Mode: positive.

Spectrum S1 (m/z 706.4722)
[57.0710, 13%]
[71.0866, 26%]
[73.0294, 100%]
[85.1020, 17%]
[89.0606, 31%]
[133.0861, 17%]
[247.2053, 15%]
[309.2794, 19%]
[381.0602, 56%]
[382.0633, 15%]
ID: Likely formula C36H64O12 ([M+NH4]+, ion C36H68NO12+). (p = 0.96). tR 1015 s.
Ranked candidates for C36H64O12 [M+NH4]+: CCCCCCCCCc1ccc(OCCOCCOCCOCCOCCOCCOCCOCCOCCOCCC(=O)O)cc1, p=0.10 | CCCCCCCCCc1ccc(OCCOCCOCCOCCOCCOCCOCCOCCOCCOCC(=O)OC)cc1, p=0.03 | not listed, p=0.87
Peak assignments: 309.2794: C20H37O2+ | 247.2053: C17H27O+ | 133.0861: C6H13O3+ | 89.0606: C4H9O2+ | 85.1020: C6H13+ | 73.0294: C3H5O2+ | 71.0866: C5H11+ | 57.0710: C4H9+

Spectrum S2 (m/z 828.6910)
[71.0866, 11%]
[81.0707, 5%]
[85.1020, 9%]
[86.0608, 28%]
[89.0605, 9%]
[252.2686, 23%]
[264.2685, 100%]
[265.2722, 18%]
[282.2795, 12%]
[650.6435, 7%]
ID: Lipid HexCer 42:1;O3 (C48H93NO9, [M+H]+); chains and positions are not fixed. (p = 0.90). tR 1015 s.
Peak assignments: 650.6435: C42H84NO3+ (loss of C6H10O6) | 282.2795: C18H36NO+ | 264.2685: C18H34N+ | 252.2686: C17H34N+ | 86.0608: C4H8NO+ | 85.1020: C6H13+ | 81.0707: C6H9+ | 71.0866: C5H11+

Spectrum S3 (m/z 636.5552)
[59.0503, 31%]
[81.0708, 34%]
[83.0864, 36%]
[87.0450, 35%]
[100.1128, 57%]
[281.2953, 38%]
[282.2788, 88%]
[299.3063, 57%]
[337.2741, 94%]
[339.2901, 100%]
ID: Ion formula C39H74NO5+; adduct and structure open. Class: Glycerolipids. (p = 0.99). tR 1020 s.
Peak assignments: 339.2901: C21H39O3+ | 337.2741: C21H37O3+ | 282.2788: C18H36NO+ | 87.0450: C4H7O2+ | 83.0864: C6H11+ | 81.0708: C6H9+ | 59.0503: C3H7O+

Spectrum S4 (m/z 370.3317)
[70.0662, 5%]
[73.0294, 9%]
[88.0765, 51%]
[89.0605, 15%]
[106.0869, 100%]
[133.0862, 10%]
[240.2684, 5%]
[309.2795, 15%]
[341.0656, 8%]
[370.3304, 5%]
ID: Tentative: FA 18:1 amide of diethanolamine (C22H43NO3, [M+H]+). The chain is known only by its carbons and double bonds. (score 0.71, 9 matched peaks). tR 1018 s.
Peak assignments: 370.3304: precursor | 309.2795: C20H37O2+ (loss of C2H7NO) | 106.0869: C4H12NO2+ | 88.0765: C4H10NO+ | 73.0294: C3H5O2+ | 70.0662: C4H8N+

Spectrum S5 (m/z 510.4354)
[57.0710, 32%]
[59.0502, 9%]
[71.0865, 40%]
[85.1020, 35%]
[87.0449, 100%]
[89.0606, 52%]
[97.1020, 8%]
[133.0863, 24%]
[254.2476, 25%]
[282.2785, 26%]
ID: Ion formula C27H60NO7+; adduct and structure open. Class: Organooxygen compounds. (p = 0.97). tR 1015 s.
Peak assignments: 254.2476: C16H32NO+ | 97.1020: C7H13+ | 87.0449: C4H7O2+ | 85.1020: C6H13+ | 71.0865: C5H11+ | 59.0502: C3H7O+ | 57.0710: C4H9+

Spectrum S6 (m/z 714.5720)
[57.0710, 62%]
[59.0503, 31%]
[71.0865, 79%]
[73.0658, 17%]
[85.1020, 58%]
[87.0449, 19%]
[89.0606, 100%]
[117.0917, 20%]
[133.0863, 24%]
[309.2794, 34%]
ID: Likely formula C37H76O11 ([M+NH4]+, ion C37H80NO11+). Class: Organooxygen compounds. (p = 0.96). tR 1018 s.
Ranked candidates for C37H76O11 [M+NH4]+: CCCCCCCCCCCCCCCCCOCCOCCOCCOCCOCCOCCOCCOCCOCCOCCO, p=0.10 | not listed, p=0.90
Peak assignments: 309.2794: C20H37O2+ | 117.0917: C6H13O2+ | 87.0449: C4H7O2+ | 85.1020: C6H13+ | 73.0658: C4H9O+ | 71.0865: C5H11+ | 59.0503: C3H7O+ | 57.0710: C4H9+

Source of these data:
Organism or sample type: Fusarium fujikuroi
Acquired on: Q Exactive
Medium: low-nitrogen ICI medium (6 mM NH4NO3)
Treatment: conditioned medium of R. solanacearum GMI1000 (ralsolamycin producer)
Material: culture extract
Dataset: Fusarium
